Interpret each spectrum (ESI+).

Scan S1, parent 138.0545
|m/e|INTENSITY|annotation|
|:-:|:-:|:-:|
|138.0545|100|C7H8NO2+ (precursor)|
|92.0482|59|C6H6N+ (loss of CH2O2)|
|81.9363|33||
|78.0324|32|C5H4N+ (loss of C2H4O2)|
|94.0650|29|C6H8N+ (loss of CO2)|
|65.0399|9|C5H5+ (loss of C2H3NO2)|
|136.0441|8||
|79.0346|6||
|93.0551|5||
|67.0517|5||
|83.9294|5||
|55.9356|4||
|120.0449|4|C7H6NO+ (loss of H2O)|
|77.0400|4|C6H5+ (loss of CH3NO2)|
|56.9642|4||
|82.9364|4||
|95.0688|4||
|94.9197|3||
|96.0816|3||
|72.9360|3||
|109.9462|3||
|121.0502|3||
Result: The ion is C7H8NO2+. Likely class: Pyridines and derivatives. Retention 4 s.

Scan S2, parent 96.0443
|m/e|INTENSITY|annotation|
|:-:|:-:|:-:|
|96.0447|100|C5H6NO+ (precursor)|
|68.0483|48|C4H6N+ (loss of CO)|
|78.0334|14|C5H4N+ (loss of H2O)|
|79.0400|5||
|69.0340|4|C4H5O+ (loss of HCN)|
|52.0179|4|C3H2N+ (loss of C2H4O)|
|69.0434|3||
|67.0407|3||
|68.9625|3||
|55.0538|2||
Result: C5H6NO+; most likely C5H5NO as [M+H]+. No structure assigned. Retention 22 s.
Possible structures for C5H5NO [M+H]+ (probability): 3-hydroxypyridine, Oc1cccnc1, p=29% | 2-Pyridone, O=c1cccc[nH]1, p=11% | 4-Pyridinol, O=c1cc[nH]cc1, p=10% | other, p=50%

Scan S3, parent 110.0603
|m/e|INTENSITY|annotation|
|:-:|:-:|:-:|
|110.0596|100|C6H8NO+ (precursor)|
|67.0420|15||
|55.0547|11|C4H7+ (loss of C2HNO)|
|82.0663|11|C5H8N+ (loss of CO)|
|65.0379|9|C5H5+ (loss of CH3NO)|
|92.0487|8|C6H6N+ (loss of H2O)|
|80.0504|5|C5H6N+ (loss of CH2O)|
|53.0391|4|C4H5+ (loss of C2H3NO)|
|94.0262|3||
|68.0485|3|C4H6N+ (loss of C2H2O)|
|96.0399|2||
|95.0335|2||
|72.9348|2||
|55.0156|2||
|68.0228|1||
|93.0548|1||
|55.0313|1||
|81.9356|1||
Result: C6H8NO+; most likely C6H7NO as [M+H]+. No structure assigned. Retention 28 s.

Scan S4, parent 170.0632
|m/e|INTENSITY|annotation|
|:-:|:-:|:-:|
|139.0440|100||
|170.0619|75|C8H12NOS+ (precursor)|
|140.0492|31||
|107.0743|24||
|99.0240|22||
|58.9940|18|C2H3S+|
|65.0402|18||
|124.0181|15||
|107.0477|13|C7H7O+ (loss of CH5NS)|
|155.0907|13||
|94.0714|10||
|120.0825|9||
|100.0347|9||
|118.0631|9|C8H8N+ (loss of H4OS)|
|153.0525|9||
|100.0806|8||
|142.0648|8||
|144.0832|8||
|98.0959|8|C6H12N+ (loss of C2OS)|
|54.0334|8|C3H4N+|
|71.0457|8||
|74.0586|7|C3H8NO+ (loss of C5H4S)|
Result: C8H12NOS+; most likely C8H11NOS as [M+H]+. No structure assigned. Retention 42 s.
Possible structures for C8H11NOS [M+H]+ (probability): ristianol, OCCSCc1ccncc1, p=10% | 2-(2-ethenyl-4-methyl-1,3-thiazol-5-yl)ethanol, C=Cc1nc(C)c(CCO)s1, p=6% | other, p=84%

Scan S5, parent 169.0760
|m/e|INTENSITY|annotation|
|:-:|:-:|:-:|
|115.0399|100||
|116.0409|12||
|89.0258|11||
|141.0428|8|C9H5N2+ (loss of C2H4)|
|140.0314|4||
Result: C11H9N2+; most likely C11H8N2 as [M+H]+. No structure assigned. Retention 65 s.
Possible structures for C11H8N2 [M+H]+ (probability): Norharman, c1ccc2c(c1)[nH]c1cnccc12, p=38% | 5-Carboline, c1ccc2c(c1)[nH]c1ccncc12, p=5% | Carboline, c1ccc2c(c1)[nH]c1ncccc12, p=4% | N#CC1C2=CC=NC2=CC2=CCC21, p=3% | other, p=50%

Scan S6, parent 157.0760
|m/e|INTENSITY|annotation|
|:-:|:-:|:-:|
|130.0650|100|C9H8N+ (loss of HCN)|
|132.0810|56||
|117.0573|24||
|77.0384|19|C6H5+ (loss of C4H4N2)|
|115.0563|18||
|131.0671|16||
|142.0673|15||
|103.0526|13|C8H7+ (loss of C2H2N2)|
|129.0572|10||
|143.0669|10||
|118.0636|6|C8H8N+ (loss of C2HN)|
|140.0490|6|C10H6N+ (loss of NH3)|
|71.0489|6||
|157.0749|5|C10H9N2+ (precursor)|
|79.0528|5|C6H7+ (loss of C4H2N2)|
|58.0646|4||
Result: The ion is C10H9N2+. Retention 116 s.
Possible structures for C10H10N2O [M+H-H2O]+ (probability): indole-3-acetamide, NC(=O)Cc1c[nH]c2ccccc12, p=8% | (NE)-N-[2-(1H-indol-3-yl)ethylidene]hydroxylamine, ON=CCc1c[nH]c2ccccc12, p=4% | other, p=88%

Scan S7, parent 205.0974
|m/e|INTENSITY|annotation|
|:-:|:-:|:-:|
|146.0580|100|C9H8NO+ (loss of C2H5NO)|
|144.0789|22|C10H10N+ (loss of CH3NO2)|
|118.0644|22|C8H8N+ (*c1c[nH]c2ccccc12)|
|188.0660|19||
|132.0773|12||
|74.0218|11|C2H4NO2+|
|143.0704|10||
|170.0580|10|C11H8NO+ (loss of H2O + NH3)|
|142.0605|8||
|130.0623|7||
|147.0600|5||
|91.0502|5|C2H7N2O2+|
|159.0907|5|C10H11N2+ tryptophan immonium|
Result: [M+H]+ of Tryptophan (C11H12N2O2); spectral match. NC(Cc1c[nH]c2ccccc12)C(=O)O No standard was run, so an isomer is possible. (Indoles and derivatives). Retention 121 s.

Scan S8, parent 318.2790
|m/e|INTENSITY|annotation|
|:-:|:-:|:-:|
|91.0544|100|C7H7+|
|55.0533|44|C4H7+|
|96.0804|24|C6H10N+|
|57.0698|19|C4H9+|
|70.0633|18|C4H8N+|
|300.2681|18|C21H34N+ (loss of H2O)|
|170.1924|16||
|117.0700|14|C9H9+|
|82.0634|12|C5H8N+|
|132.0817|11|C9H10N+|
|58.0647|11|C3H8N+|
|105.0702|11|C8H9+|
|83.0836|11|C6H11+|
|69.0695|11|C5H9+|
|134.0964|10|C9H12N+|
|110.0954|9|C7H12N+|
|131.0927|9||
|301.2654|8||
|146.0949|7|C10H12N+|
|118.0789|7||
|93.0687|7|C7H9+|
|67.0577|7||
Result: The ion is C21H36NO+. Retention 130 s.

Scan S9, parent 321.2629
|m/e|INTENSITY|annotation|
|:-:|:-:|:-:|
|89.0597|100||
|321.2660|74|C17H37O5+ (precursor)|
|195.1200|60||
|133.0845|34||
|134.0920|25||
|177.1134|21||
|127.1442|16||
|57.0702|13|C4H9+|
|71.0829|11||
|73.0648|10|C4H9O+|
|109.0741|8||
|172.1701|8||
|149.0263|7||
|196.1178|6||
|215.2104|6||
|69.0744|6||
|97.0965|6||
|248.1139|5||
|85.1001|5|C6H13+|
|69.0655|4||
Result: C17H37O5+; most likely C17H36O5 as [M+H]+. No structure assigned. Likely class: Organooxygen compounds. Retention 136 s.
Possible structures for C17H36O5 [M+H]+ (probability): 2-[2-[2-(2-nonoxyethoxy)ethoxy]ethoxy]ethanol, CCCCCCCCCOCCOCCOCCOCCO, p=49% | 2-[2-[2-[2-(7-methyloctoxy)ethoxy]ethoxy]ethoxy]ethanol, CC(C)CCCCCCOCCOCCOCCOCCO, p=4% | 2-[2-[2-[2-(2-methyloctoxy)ethoxy]ethoxy]ethoxy]ethanol, CCCCCCC(C)COCCOCCOCCOCCO, p=4% | 2-[2-[2-[2-(3-methyloctoxy)ethoxy]ethoxy]ethoxy]ethanol, CCCCCC(C)CCOCCOCCOCCOCCO, p=4% | 2-[2-[2-[2-(6-methyloctoxy)ethoxy]ethoxy]ethoxy]ethanol, CCC(C)CCCCCOCCOCCOCCOCCO, p=3% | other, p=36%

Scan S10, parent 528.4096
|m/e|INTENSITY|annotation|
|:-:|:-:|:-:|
|133.0875|100||
|89.0604|86|C4H9O2+|
|177.1113|56|C8H17O4+|
|85.1005|47|C6H13+|
|511.3796|37|C26H55O9+ (loss of NH3)|
|371.2263|32|C16H35O9+|
|87.0417|23||
|283.1733|15|C12H27O7+|
|512.4015|13||
|265.1586|13||
|230.2152|12||
|141.1596|12||
|372.2346|11||
|91.0719|10||
|273.2523|10||
|229.2180|10||
|467.3676|10||
|327.1724|9||
|528.4070|8|C26H58NO9+ (precursor)|
|57.0712|7|C4H9+|
|73.0635|6|C4H9O+|
|71.0860|6|C5H11+|
Result: The ion is C26H58NO9+. Likely class: Organooxygen compounds. Retention 141 s.

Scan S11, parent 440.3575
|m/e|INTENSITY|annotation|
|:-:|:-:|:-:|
|89.0587|100|C4H9O2+|
|85.1018|48|C6H13+|
|133.0877|47||
|90.0623|38||
|73.0669|35||
|283.1721|30|C12H27O7+|
|83.0871|28||
|117.0857|27||
|86.1056|25||
|425.3084|22||
|71.0840|22|C5H11+|
|424.3297|13|C21H46NO7+ (loss of CH4)|
|177.1100|8|C8H17O4+|
|185.1886|8|C12H25O+|
|57.0689|5|C4H9+|
Result: The ion is C22H50NO7+. Likely class: Organooxygen compounds. Retention 143 s.

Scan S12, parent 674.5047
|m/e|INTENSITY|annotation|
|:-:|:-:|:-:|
|674.5030|100|C33H72NO12+ (precursor)|
|89.0591|84|C4H9O2+|
|133.0858|54|C6H13O3+|
|177.1103|39|C8H17O4+|
|657.4766|34|C33H69O12+ (loss of NH3)|
|85.1004|29|C6H13+|
|243.2294|26|C15H31O2+|
|658.4782|21|C32H68NO12+ (loss of CH4)|
|221.1336|20|C17H17+|
|71.0849|19|C5H11+|
|287.2522|17||
|57.0681|12|C4H9+|
|199.2012|11||
|117.0909|11|C6H13O2+|
|87.0409|11||
|73.0644|10|C4H9O+|
|504.2967|9|C21H46NO12+|
|155.1794|8|C11H23+|
|131.0672|8||
|265.1596|8|C19H21O+|
|175.0997|7||
|58.0725|7||
Result: The ion is C33H72NO12+. Likely class: Organooxygen compounds. Retention 145 s.

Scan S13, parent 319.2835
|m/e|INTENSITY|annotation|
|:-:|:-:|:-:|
|89.0573|100||
|151.0964|56|C6H15O4+|
|133.0899|39||
|85.0980|39||
|57.0683|35|C4H9+|
|319.2859|29|C18H39O4+ (precursor)|
|71.0850|25|C5H11+|
|152.1015|19||
|97.1007|9|C7H13+|
|83.0828|8||
|219.1707|7||
|90.0629|6||
Result: [M+H]+, C18H38O4, C(CCCCCCC)CCCCOCCOCCOCCO, Triethylene Glycol Monododecyl Ether [level 2] The spectrum does not place double bonds or branches. Retention 160 s.

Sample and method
Organism: Antarctic bacteria
Mass spectrometer: Agilent QTOF
Study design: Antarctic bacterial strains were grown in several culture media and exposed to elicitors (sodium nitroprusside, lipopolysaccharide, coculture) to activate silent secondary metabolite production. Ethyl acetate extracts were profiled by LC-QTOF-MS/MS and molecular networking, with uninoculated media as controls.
Treatment: sodium nitroprusside (SNP)
Project: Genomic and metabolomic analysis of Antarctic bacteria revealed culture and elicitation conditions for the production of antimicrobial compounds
Keywords: Metabolome, Antarctic, Bacteria
